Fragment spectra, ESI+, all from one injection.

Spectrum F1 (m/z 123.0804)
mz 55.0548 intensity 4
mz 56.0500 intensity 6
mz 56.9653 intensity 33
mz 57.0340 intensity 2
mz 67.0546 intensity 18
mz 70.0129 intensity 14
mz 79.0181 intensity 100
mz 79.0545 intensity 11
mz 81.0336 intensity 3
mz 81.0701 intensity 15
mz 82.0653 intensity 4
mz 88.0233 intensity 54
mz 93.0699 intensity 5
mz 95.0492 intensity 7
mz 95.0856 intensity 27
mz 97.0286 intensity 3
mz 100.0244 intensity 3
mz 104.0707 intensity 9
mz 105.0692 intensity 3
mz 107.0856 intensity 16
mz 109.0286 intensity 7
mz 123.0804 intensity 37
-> Ion C8H11O+, likely [M+H]+ of C8H10O; structure open. (p = 0.95). Retention time: 1.1 min.
Annotated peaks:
55.0548 C4H7+ (C4H4O lost)
67.0546 C5H7+ (C3H4O lost)
79.0181 C5H3O+ (C3H8 lost)
79.0545 C6H7+ (C2H4O lost)
81.0701 C6H9+ (C2H2O lost)
93.0699 C7H9+ (CH2O lost)
95.0492 C6H7O+ (C2H4 lost)
95.0856 C7H11+ (CO lost)
123.0804 C8H11O+ precursor

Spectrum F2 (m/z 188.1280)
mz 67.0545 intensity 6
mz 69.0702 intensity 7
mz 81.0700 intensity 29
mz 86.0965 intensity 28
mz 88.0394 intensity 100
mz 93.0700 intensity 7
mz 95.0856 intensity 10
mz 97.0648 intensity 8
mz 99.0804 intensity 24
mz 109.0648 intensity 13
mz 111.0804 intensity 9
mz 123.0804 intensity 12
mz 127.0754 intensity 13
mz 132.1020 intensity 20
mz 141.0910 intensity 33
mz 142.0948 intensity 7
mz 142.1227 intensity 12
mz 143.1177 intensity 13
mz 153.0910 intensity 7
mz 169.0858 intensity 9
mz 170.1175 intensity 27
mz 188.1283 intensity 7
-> Ion formula C9H18NO3+; adduct and structure open. (p = 1.00). Retention time: 0.7 min.
Annotated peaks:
67.0545 C5H7+
69.0702 C5H9+
81.0700 C6H9+
86.0965 C5H12N+
88.0394 C3H6NO2+
93.0700 C7H9+ (C2H9NO3 lost)
95.0856 C7H11+ (C2H7NO3 lost)
97.0648 C6H9O+ (C3H9NO2 lost)
99.0804 C6H11O+ (C3H7NO2 lost)
109.0648 C7H9O+ (C2H9NO2 lost)
111.0804 C7H11O+ (C2H7NO2 lost)
123.0804 C8H11O+ (CH7NO2 lost)
127.0754 C7H11O2+ (C2H7NO lost)
132.1020 C6H14NO2+ (C3H4O lost)
141.0910 C8H13O2+ (CH5NO lost)
142.1227 C8H16NO+ (CH2O2 lost)
153.0910 C9H13O2+ (H2O + NH3 lost)
170.1175 C9H16NO2+ (H2O lost)
188.1283 C9H18NO3+ precursor

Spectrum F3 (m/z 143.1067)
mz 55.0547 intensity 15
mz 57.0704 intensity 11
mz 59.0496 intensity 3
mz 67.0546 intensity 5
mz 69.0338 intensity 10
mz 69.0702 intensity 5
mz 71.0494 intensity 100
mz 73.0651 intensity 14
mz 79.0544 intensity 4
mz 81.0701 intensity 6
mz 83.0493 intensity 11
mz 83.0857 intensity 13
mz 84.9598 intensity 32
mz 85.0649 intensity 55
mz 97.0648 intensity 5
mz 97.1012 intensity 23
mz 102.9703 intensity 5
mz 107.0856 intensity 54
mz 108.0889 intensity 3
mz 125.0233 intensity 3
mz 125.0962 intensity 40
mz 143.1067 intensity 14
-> Ion formula C8H15O2+; adduct and structure open. (p = 1.00). Retention time: 0.8 min.
Annotated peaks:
55.0547 C4H7+ (C4H8O2 lost)
57.0704 C4H9+ (C4H6O2 lost)
67.0546 C5H7+ (C3H8O2 lost)
69.0338 C4H5O+ (C4H10O lost)
69.0702 C5H9+ (C3H6O2 lost)
71.0494 C4H7O+ (C4H8O lost)
73.0651 C4H9O+ (C4H6O lost)
79.0544 C6H7+ (C2H8O2 lost)
81.0701 C6H9+ (C2H6O2 lost)
83.0493 C5H7O+ (C3H8O lost)
83.0857 C6H11+ (C2H4O2 lost)
85.0649 C5H9O+ (C3H6O lost)
97.0648 C6H9O+ (C2H6O lost)
97.1012 C7H13+ (CH2O2 lost)
107.0856 C8H11+ (2 H2O lost)
125.0962 C8H13O+ (H2O lost)
143.1067 C8H15O2+ precursor

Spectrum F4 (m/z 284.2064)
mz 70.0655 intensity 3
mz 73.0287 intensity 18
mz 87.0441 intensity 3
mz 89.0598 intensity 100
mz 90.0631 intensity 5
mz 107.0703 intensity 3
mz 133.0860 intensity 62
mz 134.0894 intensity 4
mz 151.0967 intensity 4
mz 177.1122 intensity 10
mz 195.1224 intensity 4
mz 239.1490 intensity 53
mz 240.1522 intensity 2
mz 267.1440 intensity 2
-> Ion C12H30NO6+, likely [M+NH4]+ of C12H26O6; structure open. Likely class: Organooxygen compounds. (p = 0.92). Retention time: 0.9 min.
Annotated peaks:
73.0287 C3H5O2+
89.0598 C4H9O2+
133.0860 C6H13O3+
151.0967 C6H15O4+
239.1490 C10H23O6+ (C2H7N lost)
Structure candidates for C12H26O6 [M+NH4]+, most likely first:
3,6,9,12,15-Pentaoxaheptadecan-1-ol, CCOCCOCCOCCOCCOCCO 0.54
none of these 0.46

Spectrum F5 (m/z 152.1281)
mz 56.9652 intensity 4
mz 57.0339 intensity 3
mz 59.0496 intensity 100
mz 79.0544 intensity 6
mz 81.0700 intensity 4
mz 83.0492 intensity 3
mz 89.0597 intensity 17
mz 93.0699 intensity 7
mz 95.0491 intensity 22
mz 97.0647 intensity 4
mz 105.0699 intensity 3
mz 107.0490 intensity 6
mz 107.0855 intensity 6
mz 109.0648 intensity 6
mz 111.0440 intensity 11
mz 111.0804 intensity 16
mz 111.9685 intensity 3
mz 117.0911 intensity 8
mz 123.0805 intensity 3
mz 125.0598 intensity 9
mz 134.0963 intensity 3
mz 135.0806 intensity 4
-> Ion C6H18NO3+, likely [M+NH4]+ of C6H14O3; structure open. Likely class: Organooxygen compounds. (p = 0.99). Retention time: 0.6 min.
Annotated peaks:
59.0496 C3H7O+ (C3H11NO2 lost)
81.0700 C6H9+ (H9NO3 lost)
89.0597 C4H9O2+ (C2H9NO lost)
117.0911 C6H13O2+ (H2O + NH3 lost)

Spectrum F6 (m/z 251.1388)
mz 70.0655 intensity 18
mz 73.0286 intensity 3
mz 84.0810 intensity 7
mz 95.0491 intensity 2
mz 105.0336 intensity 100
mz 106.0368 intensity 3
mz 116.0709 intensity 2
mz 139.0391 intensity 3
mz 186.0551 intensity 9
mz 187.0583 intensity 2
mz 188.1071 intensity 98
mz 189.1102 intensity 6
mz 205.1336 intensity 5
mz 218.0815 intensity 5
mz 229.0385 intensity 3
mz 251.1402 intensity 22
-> Ion C13H19N2O3+, likely [M+H]+ of C13H18N2O3; structure open. Likely class: Carboxylic acids and derivatives. (p = 0.96). Retention time: 1.1 min.
Annotated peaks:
70.0655 C4H8N+
84.0810 C5H10N+
105.0336 C7H5O+
188.1071 C12H14NO+ (CH5NO2 lost)
205.1336 C12H17N2O+ (CH2O2 lost)
251.1402 C13H19N2O3+ precursor
Structure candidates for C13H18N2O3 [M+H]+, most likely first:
2-amino-5-[(2-phenylacetyl)amino]pentanoic acid, NC(CCCNC(=O)Cc1ccccc1)C(=O)O (in silico) 0.14
2-amino-6-(phenylformamido)hexanoic acid, NC(CCCCNC(=O)c1ccccc1)C(=O)O 0.13
none of these 0.73

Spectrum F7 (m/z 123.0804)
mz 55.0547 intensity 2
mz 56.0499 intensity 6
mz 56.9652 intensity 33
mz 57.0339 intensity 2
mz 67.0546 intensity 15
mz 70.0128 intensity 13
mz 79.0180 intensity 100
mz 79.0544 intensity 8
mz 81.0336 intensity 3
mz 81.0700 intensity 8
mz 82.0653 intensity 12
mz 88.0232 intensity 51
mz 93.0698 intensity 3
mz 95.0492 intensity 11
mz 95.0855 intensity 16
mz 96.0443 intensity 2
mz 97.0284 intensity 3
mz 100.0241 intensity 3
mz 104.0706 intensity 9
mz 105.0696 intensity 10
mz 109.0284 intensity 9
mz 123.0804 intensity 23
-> Ion C8H11O+, likely [M+H]+ of C8H10O; structure open. (p = 0.96). Retention time: 0.6 min.
Annotated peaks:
67.0546 C5H7+ (C3H4O lost)
79.0180 C5H3O+ (C3H8 lost)
79.0544 C6H7+ (C2H4O lost)
81.0700 C6H9+ (C2H2O lost)
95.0492 C6H7O+ (C2H4 lost)
95.0855 C7H11+ (CO lost)
105.0696 C8H9+ (H2O lost)
123.0804 C8H11O+ precursor

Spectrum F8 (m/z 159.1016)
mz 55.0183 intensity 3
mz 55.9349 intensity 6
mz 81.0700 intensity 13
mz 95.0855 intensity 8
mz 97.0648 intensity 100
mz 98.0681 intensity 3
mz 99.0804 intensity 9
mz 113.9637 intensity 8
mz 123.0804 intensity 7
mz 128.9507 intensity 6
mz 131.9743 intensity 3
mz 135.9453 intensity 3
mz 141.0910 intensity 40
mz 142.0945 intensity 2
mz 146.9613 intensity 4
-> Ion C8H15O3+, likely [M+H]+ of C8H14O3; structure open. (p = 0.96). Retention time: 0.9 min.
Annotated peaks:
81.0700 C6H9+ (C2H6O3 lost)
95.0855 C7H11+ (CH2O2 + H2O lost)
97.0648 C6H9O+ (C2H6O2 lost)
99.0804 C6H11O+ (C2H4O2 lost)
123.0804 C8H11O+ (2 H2O lost)
141.0910 C8H13O2+ (H2O lost)

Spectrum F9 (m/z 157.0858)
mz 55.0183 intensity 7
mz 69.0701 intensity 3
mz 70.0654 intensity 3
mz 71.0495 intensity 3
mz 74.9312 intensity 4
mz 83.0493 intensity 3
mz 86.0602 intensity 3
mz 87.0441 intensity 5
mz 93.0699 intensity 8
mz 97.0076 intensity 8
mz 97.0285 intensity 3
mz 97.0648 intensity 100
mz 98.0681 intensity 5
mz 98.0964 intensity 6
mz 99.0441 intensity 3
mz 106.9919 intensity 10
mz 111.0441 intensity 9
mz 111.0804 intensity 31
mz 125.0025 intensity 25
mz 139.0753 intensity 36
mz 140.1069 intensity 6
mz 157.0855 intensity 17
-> Ion formula C8H13O3+; adduct and structure open. (p = 1.00). Retention time: 0.8 min.
Annotated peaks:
55.0183 C3H3O+
87.0441 C4H7O2+ (C4H6O lost)
93.0699 C7H9+ (CH2O2 + H2O lost)
97.0648 C6H9O+ (C2H4O2 lost)
111.0441 C6H7O2+ (C2H6O lost)
111.0804 C7H11O+ (CH2O2 lost)
139.0753 C8H11O2+ (H2O lost)
157.0855 C8H13O3+ precursor

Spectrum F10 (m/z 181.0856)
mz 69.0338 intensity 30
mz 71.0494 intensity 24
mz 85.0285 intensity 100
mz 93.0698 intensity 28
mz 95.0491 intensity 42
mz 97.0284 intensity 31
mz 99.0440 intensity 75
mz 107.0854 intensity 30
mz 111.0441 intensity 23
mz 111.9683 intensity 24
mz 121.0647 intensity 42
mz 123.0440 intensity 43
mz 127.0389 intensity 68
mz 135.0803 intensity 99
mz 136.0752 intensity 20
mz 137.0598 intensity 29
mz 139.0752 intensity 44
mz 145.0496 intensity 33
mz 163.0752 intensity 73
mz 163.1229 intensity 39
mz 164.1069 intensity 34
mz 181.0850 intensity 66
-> Precursor ion composition C10H13O3+; no structure assigned. Retention time: 0.7 min.
Annotated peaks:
69.0338 C4H5O+
71.0494 C4H7O+
85.0285 C4H5O2+ (C6H8O lost)
93.0698 C7H9+ (C3H4O3 lost)
95.0491 C6H7O+ (C4H6O2 lost)
97.0284 C5H5O2+ (C5H8O lost)
99.0440 C5H7O2+ (C5H6O lost)
107.0854 C8H11+ (C2H2O3 lost)
111.0441 C6H7O2+ (C4H6O lost)
121.0647 C8H9O+ (C2H4O2 lost)
123.0440 C7H7O2+ (C3H6O lost)
127.0389 C6H7O3+ (C4H6 lost)
135.0803 C9H11O+ (CH2O2 lost)
137.0598 C8H9O2+ (C2H4O lost)
139.0752 C8H11O2+ (C2H2O lost)
163.0752 C10H11O2+ (H2O lost)
181.0850 C10H13O3+ precursor

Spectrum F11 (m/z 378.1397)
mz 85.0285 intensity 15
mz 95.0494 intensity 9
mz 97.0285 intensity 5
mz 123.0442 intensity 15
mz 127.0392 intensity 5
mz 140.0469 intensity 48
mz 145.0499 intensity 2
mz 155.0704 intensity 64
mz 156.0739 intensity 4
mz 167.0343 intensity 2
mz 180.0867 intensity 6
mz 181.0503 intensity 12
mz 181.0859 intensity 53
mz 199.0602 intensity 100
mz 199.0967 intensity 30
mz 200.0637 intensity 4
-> [M+NH4]+ of C15H20O10: Glucosyringic acid, COc1cc(C(=O)O)cc(OC)c1OC1OC(CO)C(O)C(O)C1O, or an isomer much like it. Likely class: Tannins. (p = 0.94). Retention time: 1.0 min.
Annotated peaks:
85.0285 C4H5O2+
95.0494 C6H7O+
97.0285 C5H5O2+
123.0442 C7H7O2+
127.0392 C6H7O3+
140.0469 C7H8O3+•
155.0704 C8H11O3+
180.0867 C6H14NO5+
181.0503 C9H9O4+
181.0859 C10H13O3+
199.0602 C9H11O5+
199.0967 C10H15O4+
Structure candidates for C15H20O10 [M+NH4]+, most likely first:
Glucosyringic acid, COc1cc(C(=O)O)cc(OC)c1OC1OC(CO)C(O)C(O)C1O 0.35
Benzoic acid + 1O, 2MeO, O-Hex, COc1cc(C(=O)OC2OC(CO)C(O)C(O)C2O)cc(OC)c1O 0.18
none of these 0.47

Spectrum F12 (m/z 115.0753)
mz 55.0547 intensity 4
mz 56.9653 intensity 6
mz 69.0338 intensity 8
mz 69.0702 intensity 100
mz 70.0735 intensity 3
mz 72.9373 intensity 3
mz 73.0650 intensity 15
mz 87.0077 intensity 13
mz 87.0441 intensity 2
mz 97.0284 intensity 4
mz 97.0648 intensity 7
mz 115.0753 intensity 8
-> Ion C6H11O2+, likely [M+H]+ of C6H10O2; structure open. Likely class: Lactones. (p = 0.95). Retention time: 0.7 min.
Annotated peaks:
55.0547 C4H7+ (C2H4O2 lost)
69.0338 C4H5O+ (C2H6O lost)
69.0702 C5H9+ (CH2O2 lost)
73.0650 C4H9O+ (C2H2O lost)
97.0648 C6H9O+ (H2O lost)
115.0753 C6H11O2+ precursor

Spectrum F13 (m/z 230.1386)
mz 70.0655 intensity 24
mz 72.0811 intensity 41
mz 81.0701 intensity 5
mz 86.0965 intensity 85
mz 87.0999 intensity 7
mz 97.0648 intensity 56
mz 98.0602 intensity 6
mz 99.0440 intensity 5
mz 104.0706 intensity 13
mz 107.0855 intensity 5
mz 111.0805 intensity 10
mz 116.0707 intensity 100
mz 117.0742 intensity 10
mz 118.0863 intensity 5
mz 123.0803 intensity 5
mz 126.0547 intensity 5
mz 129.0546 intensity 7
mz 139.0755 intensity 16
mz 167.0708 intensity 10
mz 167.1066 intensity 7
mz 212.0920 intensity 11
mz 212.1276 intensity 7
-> Ion formula C11H20NO4+; adduct and structure open. Likely class: Carboxylic acids and derivatives. (p = 1.00). Retention time: 0.9 min.
Annotated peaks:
70.0655 C4H8N+
72.0811 C4H10N+
81.0701 C6H9+
86.0965 C5H12N+
97.0648 C6H9O+
98.0602 C5H8NO+
99.0440 C5H7O2+
104.0706 C4H10NO2+
107.0855 C8H11+
111.0805 C7H11O+
116.0707 C5H10NO2+
118.0863 C5H12NO2+
123.0803 C8H11O+
126.0547 C6H8NO2+
129.0546 C6H9O3+
139.0755 C8H11O2+ (C3H9NO2 lost)
167.0708 C9H11O3+ (C2H9NO lost)
167.1066 C10H15O2+ (CH5NO2 lost)
212.1276 C11H18NO3+ (H2O lost)

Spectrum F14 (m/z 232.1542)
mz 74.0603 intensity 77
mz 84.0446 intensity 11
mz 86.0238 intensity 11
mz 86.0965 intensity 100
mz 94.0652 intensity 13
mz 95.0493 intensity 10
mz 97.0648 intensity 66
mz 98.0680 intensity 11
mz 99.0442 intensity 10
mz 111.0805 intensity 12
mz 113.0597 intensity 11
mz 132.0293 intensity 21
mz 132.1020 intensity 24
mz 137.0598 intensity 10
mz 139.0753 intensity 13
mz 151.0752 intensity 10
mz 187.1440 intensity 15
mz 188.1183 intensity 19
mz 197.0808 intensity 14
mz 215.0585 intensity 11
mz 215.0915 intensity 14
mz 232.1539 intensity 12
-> Ion formula C11H22NO4+; adduct and structure open. Likely class: Carboxylic acids and derivatives. (p = 1.00). Retention time: 0.6 min.
Annotated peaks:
74.0603 C3H8NO+
84.0446 C4H6NO+
86.0238 C3H4NO2+
86.0965 C5H12N+
94.0652 C6H8N+
95.0493 C6H7O+
97.0648 C6H9O+
99.0442 C5H7O2+
111.0805 C7H11O+
113.0597 C6H9O2+
132.0293 C4H6NO4+
132.1020 C6H14NO2+
137.0598 C8H9O2+ (C3H13NO2 lost)
139.0753 C8H11O2+ (C3H11NO2 lost)
151.0752 C9H11O2+ (C2H11NO2 lost)
232.1539 C11H22NO4+ precursor

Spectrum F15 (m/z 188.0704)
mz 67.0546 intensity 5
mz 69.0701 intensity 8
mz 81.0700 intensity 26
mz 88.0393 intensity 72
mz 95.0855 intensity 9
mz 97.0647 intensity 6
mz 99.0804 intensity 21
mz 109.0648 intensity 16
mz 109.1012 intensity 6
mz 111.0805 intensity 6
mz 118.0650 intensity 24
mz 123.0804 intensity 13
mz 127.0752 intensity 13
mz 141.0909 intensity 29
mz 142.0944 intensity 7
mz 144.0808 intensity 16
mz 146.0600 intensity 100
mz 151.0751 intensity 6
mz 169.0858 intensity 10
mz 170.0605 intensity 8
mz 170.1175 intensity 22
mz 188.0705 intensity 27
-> Ion formula C11H10NO2+; adduct and structure open. (p = 0.98). Retention time: 0.7 min.
Annotated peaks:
67.0546 C5H7+
88.0393 C3H6NO2+
118.0650 C8H8N+ (C3H2O2 lost)
144.0808 C10H10N+ (CO2 lost)
146.0600 C9H8NO+ (C2H2O lost)
170.0605 C11H8NO+ (H2O lost)
188.0705 C11H10NO2+ precursor

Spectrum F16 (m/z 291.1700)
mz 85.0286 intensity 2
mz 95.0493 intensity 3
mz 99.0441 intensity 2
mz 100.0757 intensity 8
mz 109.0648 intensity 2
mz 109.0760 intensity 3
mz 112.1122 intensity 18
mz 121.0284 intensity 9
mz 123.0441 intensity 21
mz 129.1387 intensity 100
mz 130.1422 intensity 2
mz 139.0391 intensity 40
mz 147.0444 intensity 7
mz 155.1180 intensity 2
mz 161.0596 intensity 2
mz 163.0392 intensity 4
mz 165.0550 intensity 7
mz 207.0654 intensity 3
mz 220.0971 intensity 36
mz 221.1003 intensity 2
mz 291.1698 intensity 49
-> Ion C16H23N2O3+, likely [M+H]+ of C16H22N2O3; structure open. (p = 0.96). Retention time: 0.8 min.
Annotated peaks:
100.0757 C5H10NO+
112.1122 C7H14N+
121.0284 C7H5O2+
123.0441 C7H7O2+
129.1387 C7H17N2+
139.0391 C7H7O3+
147.0444 C9H7O2+
163.0392 C9H7O3+
165.0550 C9H9O3+
220.0971 C12H14NO3+ (C4H9N lost)
291.1698 C16H23N2O3+ precursor

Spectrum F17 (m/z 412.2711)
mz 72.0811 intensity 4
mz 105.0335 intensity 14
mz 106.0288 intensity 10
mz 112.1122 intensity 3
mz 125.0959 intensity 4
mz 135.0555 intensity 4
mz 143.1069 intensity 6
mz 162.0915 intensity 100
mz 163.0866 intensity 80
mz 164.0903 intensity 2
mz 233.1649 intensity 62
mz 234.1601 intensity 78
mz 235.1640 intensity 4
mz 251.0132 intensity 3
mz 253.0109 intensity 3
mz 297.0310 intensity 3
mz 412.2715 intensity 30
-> Ion C23H34N5O2+, likely [M+H]+ of C23H33N5O2; structure open. Likely class: Pyridines and derivatives. (p = 0.99). Retention time: 0.9 min.
Annotated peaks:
105.0335 C7H5O+
106.0288 C6H4NO+
125.0959 C8H13O+
135.0555 C7H7N2O+
143.1069 C8H15O2+
162.0915 C10H12NO+
163.0866 C9H11N2O+
233.1649 C14H21N2O+
234.1601 C13H20N3O+
412.2715 C23H34N5O2+ precursor

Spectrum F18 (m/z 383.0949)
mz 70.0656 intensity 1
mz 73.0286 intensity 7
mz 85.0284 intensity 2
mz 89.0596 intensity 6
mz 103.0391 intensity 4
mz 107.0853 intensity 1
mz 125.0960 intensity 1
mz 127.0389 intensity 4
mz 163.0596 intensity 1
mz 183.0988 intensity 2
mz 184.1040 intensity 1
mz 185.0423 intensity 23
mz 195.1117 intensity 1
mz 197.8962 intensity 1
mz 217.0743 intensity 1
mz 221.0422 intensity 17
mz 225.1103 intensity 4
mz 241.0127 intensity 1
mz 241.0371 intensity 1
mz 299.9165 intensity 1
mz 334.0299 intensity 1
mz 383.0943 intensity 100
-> Ion C15H20NaO10+, likely [M+Na]+ of C15H20O10; structure open. (p = 0.95). Retention time: 0.9 min.
Annotated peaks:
73.0286 C3H5O2+
85.0284 C4H5O2+
89.0596 C4H9O2+
103.0391 C4H7O3+
107.0853 C8H11+
125.0960 C8H13O+
127.0389 C6H7O3+
163.0596 C6H11O5+
183.0988 C8H16NaO3+
185.0423 C6H10NaO5+
221.0422 C9H10NaO5+
383.0943 C15H20NaO10+ precursor
Structure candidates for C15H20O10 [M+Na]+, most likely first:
Benzoic acid + 1O, 2MeO, O-Hex, COc1cc(C(=O)OC2OC(CO)C(O)C(O)C2O)cc(OC)c1O 0.04
Glucosyringic acid, COc1cc(C(=O)O)cc(OC)c1OC1OC(CO)C(O)C(O)C1O 0.04
COc1cc(C(=O)OC2OC(CO)C(O)C(O)C2O)cc(O)c1OC 0.03
none of these 0.89

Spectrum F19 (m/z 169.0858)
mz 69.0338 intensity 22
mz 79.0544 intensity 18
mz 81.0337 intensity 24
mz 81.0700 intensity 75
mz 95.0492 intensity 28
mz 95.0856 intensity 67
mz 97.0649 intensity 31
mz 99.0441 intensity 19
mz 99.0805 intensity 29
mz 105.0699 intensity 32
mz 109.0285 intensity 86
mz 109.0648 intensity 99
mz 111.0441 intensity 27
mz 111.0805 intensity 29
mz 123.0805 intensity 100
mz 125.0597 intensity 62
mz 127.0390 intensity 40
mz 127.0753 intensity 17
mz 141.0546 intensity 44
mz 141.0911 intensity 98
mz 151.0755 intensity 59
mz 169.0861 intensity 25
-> Ion formula C9H13O3+; adduct and structure open. (p = 1.00). Retention time: 0.8 min.
Annotated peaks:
69.0338 C4H5O+
79.0544 C6H7+ (C3H6O3 lost)
81.0337 C5H5O+ (C4H8O2 lost)
81.0700 C6H9+ (C3H4O3 lost)
95.0492 C6H7O+ (C3H6O2 lost)
95.0856 C7H11+ (C2H2O3 lost)
97.0649 C6H9O+ (C3H4O2 lost)
99.0441 C5H7O2+ (C4H6O lost)
99.0805 C6H11O+ (C3H2O2 lost)
105.0699 C8H9+ (CH2O2 + H2O lost)
109.0285 C6H5O2+ (C3H8O lost)
109.0648 C7H9O+ (C2H4O2 lost)
111.0441 C6H7O2+ (C3H6O lost)
111.0805 C7H11O+ (C2H2O2 lost)
123.0805 C8H11O+ (CH2O2 lost)
125.0597 C7H9O2+ (C2H4O lost)
127.0390 C6H7O3+ (C3H6 lost)
127.0753 C7H11O2+ (C2H2O lost)
141.0546 C7H9O3+ (C2H4 lost)
141.0911 C8H13O2+ (CO lost)
151.0755 C9H11O2+ (H2O lost)
169.0861 C9H13O3+ precursor

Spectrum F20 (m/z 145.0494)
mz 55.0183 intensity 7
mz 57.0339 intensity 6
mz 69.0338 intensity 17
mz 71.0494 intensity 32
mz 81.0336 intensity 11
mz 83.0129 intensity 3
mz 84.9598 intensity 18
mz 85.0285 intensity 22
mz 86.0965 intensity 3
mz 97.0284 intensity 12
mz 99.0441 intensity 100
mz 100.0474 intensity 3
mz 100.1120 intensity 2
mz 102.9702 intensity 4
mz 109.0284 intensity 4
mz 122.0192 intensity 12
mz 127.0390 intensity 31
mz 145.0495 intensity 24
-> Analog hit: Monomethyl glutaric acid | COC(=O)CCCC(=O)O | [M+H-H2O]+ | delta +15.9949 | +O. Ion formula C6H9O4+. Suggests an extra oxygen (hydroxylated or oxidized form). Treat the relationship as a lead only. Retention time: 0.8 min.
Annotated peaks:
55.0183 C3H3O+ (C3H6O3 lost)
57.0339 C3H5O+ (C3H4O3 lost)
69.0338 C4H5O+ (C2H4O3 lost)
71.0494 C4H7O+ (C2H2O3 lost)
81.0336 C5H5O+ (CH2O2 + H2O lost)
85.0285 C4H5O2+ (C2H4O2 lost)
97.0284 C5H5O2+ (CH4O2 lost)
99.0441 C5H7O2+ (CH2O2 lost)
127.0390 C6H7O3+ (H2O lost)
145.0495 C6H9O4+ precursor

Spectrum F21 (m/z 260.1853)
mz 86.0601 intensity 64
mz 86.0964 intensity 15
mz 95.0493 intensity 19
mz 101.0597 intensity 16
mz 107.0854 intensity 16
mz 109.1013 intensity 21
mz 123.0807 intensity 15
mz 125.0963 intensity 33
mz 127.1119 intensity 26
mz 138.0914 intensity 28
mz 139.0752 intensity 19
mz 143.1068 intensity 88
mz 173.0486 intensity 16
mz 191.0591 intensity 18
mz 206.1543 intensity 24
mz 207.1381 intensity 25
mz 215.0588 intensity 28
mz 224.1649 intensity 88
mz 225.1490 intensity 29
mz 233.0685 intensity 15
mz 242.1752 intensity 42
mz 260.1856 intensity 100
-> Ion formula C13H26NO4+; adduct and structure open. (p = 0.98). Retention time: 1.0 min.
Annotated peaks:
86.0601 C4H8NO+
86.0964 C5H12N+
95.0493 C6H7O+
101.0597 C5H9O2+
107.0854 C8H11+
109.1013 C8H13+
123.0807 C8H11O+
125.0963 C8H13O+
127.1119 C8H15O+
138.0914 C8H12NO+
139.0752 C8H11O2+
143.1068 C8H15O2+
206.1543 C13H20NO+ (3 H2O lost)
207.1381 C13H19O2+ (2 H2O + NH3 lost)
224.1649 C13H22NO2+ (2 H2O lost)
225.1490 C13H21O3+ (H2O + NH3 lost)
242.1752 C13H24NO3+ (H2O lost)
260.1856 C13H26NO4+ precursor

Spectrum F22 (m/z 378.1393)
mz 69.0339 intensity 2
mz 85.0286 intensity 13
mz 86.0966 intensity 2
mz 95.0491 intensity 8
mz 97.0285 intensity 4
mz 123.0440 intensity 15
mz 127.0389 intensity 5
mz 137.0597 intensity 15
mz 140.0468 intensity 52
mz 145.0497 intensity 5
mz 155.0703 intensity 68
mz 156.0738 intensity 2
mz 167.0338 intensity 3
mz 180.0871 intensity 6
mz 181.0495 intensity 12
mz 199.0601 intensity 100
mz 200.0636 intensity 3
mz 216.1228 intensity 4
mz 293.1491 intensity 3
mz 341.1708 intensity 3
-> [M+NH4]+ of C15H20O10: Glucosyringic acid, COc1cc(C(=O)O)cc(OC)c1OC1OC(CO)C(O)C(O)C1O, or an isomer much like it. Likely class: Tannins. (p = 0.94). Retention time: 0.6 min.
Annotated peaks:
85.0286 C4H5O2+
95.0491 C6H7O+
123.0440 C7H7O2+
127.0389 C6H7O3+
137.0597 C8H9O2+
140.0468 C7H8O3+•
145.0497 C6H9O4+
155.0703 C8H11O3+
180.0871 C6H14NO5+
181.0495 C9H9O4+
199.0601 C9H11O5+
Structure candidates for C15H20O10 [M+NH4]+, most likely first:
Glucosyringic acid, COc1cc(C(=O)O)cc(OC)c1OC1OC(CO)C(O)C(O)C1O 0.40
Benzoic acid + 1O, 2MeO, O-Hex, COc1cc(C(=O)OC2OC(CO)C(O)C(O)C2O)cc(OC)c1O 0.12
none of these 0.48

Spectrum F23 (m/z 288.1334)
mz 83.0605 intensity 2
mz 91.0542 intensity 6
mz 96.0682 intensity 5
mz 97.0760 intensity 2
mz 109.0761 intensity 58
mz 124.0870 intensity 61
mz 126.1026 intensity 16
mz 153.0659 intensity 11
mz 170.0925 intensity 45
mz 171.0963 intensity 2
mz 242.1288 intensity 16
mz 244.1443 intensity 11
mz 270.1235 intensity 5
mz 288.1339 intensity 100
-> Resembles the [M+H]+ spectrum of N-Acetyl-3-methylhistidine (CC(=O)NC(Cc1cncn1C)C(=O)O, m/z 212.1030); the precursor differs by +C6H4. Likely C15H17N3O3, observed as [M+H]+. The link is tentative. Retention time: 0.8 min.
Annotated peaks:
83.0605 C4H7N2+
97.0760 C5H9N2+
109.0761 C6H9N2+
124.0870 C6H10N3+
126.1026 C6H12N3+
153.0659 C7H9N2O2+
170.0925 C7H12N3O2+
242.1288 C14H16N3O+ (CH2O2 lost)
244.1443 C14H18N3O+ (CO2 lost)
270.1235 C15H16N3O2+ (H2O lost)
288.1339 C15H18N3O3+ precursor

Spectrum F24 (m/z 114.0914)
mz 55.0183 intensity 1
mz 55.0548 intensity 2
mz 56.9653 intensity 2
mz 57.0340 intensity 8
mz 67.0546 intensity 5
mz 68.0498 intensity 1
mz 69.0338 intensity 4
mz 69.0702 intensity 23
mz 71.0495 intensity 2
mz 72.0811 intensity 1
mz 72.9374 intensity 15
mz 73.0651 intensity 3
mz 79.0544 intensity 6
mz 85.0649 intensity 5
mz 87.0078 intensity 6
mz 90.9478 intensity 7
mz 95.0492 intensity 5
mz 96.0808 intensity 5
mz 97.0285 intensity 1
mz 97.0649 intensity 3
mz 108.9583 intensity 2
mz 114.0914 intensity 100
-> Ion formula C6H12NO+; adduct and structure open. (p = 1.00). Retention time: 0.9 min.
Annotated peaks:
55.0183 C3H3O+ (C3H9N lost)
55.0548 C4H7+ (C2H5NO lost)
57.0340 C3H5O+ (C3H7N lost)
67.0546 C5H7+ (CH5NO lost)
68.0498 C4H6N+ (C2H6O lost)
69.0338 C4H5O+ (C2H7N lost)
69.0702 C5H9+ (CH3NO lost)
71.0495 C4H7O+ (C2H5N lost)
72.0811 C4H10N+ (C2H2O lost)
73.0651 C4H9O+ (C2H3N lost)
79.0544 C6H7+ (H2O + NH3 lost)
85.0649 C5H9O+ (CH3N lost)
96.0808 C6H10N+ (H2O lost)
97.0649 C6H9O+ (NH3 lost)
114.0914 C6H12NO+ precursor

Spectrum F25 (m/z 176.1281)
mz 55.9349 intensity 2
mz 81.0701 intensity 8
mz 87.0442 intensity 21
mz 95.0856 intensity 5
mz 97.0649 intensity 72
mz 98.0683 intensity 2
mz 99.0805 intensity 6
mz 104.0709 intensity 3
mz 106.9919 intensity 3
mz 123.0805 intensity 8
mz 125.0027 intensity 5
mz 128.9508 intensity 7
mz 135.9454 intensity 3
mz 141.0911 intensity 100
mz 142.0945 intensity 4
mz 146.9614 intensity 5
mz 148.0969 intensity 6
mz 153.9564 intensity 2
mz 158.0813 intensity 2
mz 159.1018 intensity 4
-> Ion C8H18NO3+, likely [M+NH4]+ of C8H14O3; structure open. (p = 0.95). Retention time: 1.1 min.
Annotated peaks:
81.0701 C6H9+ (C2H9NO3 lost)
87.0442 C4H7O2+ (C4H11NO lost)
95.0856 C7H11+ (CH7NO3 lost)
97.0649 C6H9O+ (C2H9NO2 lost)
99.0805 C6H11O+ (C2H7NO2 lost)
123.0805 C8H11O+ (2 H2O + NH3 lost)
141.0911 C8H13O2+ (H2O + NH3 lost)
159.1018 C8H15O3+ (NH3 lost)
Structure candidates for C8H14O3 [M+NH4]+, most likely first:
5-ethyl-5-[(1R)-1-hydroxyethyl]oxolan-2-one, CCC1(C(C)O)CCC(=O)O1 0.05
4-ethyl-5-oxohexanoic acid, CCC(CCC(=O)O)C(C)=O 0.05
6-(1-hydroxyethyl)-5-methyloxan-2-one, CC(O)C1OC(=O)CCC1C 0.04
none of these 0.86

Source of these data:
Source given for the study: environmental samples
Mass spectrometer: Q Exactive
Preparation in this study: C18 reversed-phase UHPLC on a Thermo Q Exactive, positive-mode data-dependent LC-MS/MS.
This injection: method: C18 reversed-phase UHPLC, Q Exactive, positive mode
Dataset: EMP 500 Metabolomics
Keywords: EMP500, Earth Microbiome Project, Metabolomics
